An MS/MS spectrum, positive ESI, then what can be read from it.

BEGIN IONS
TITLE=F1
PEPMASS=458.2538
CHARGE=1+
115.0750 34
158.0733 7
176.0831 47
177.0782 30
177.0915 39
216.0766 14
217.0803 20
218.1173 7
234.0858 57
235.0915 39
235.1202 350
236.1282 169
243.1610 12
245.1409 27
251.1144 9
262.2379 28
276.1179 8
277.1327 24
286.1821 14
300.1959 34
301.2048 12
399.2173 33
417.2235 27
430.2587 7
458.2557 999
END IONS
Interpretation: The ion is C26H36NO6+. This ion alone may not settle the call. Estimated probability 0.95. Observed at 609 s.
Fragment ions: 115.0750 = C6H11O2+; 176.0831 = C11H12O2+•; 177.0915 = C11H13O2+; 235.1202 = C13H17NO3+•; 236.1282 = C13H18NO3+; 300.1959 = C19H26NO2+; 399.2173 = C24H31O5+ (C2H5NO lost); 458.2557 = C26H36NO6+ precursor

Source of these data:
Mass spectrometer: Q Exactive
Run details: run type: blank
Title: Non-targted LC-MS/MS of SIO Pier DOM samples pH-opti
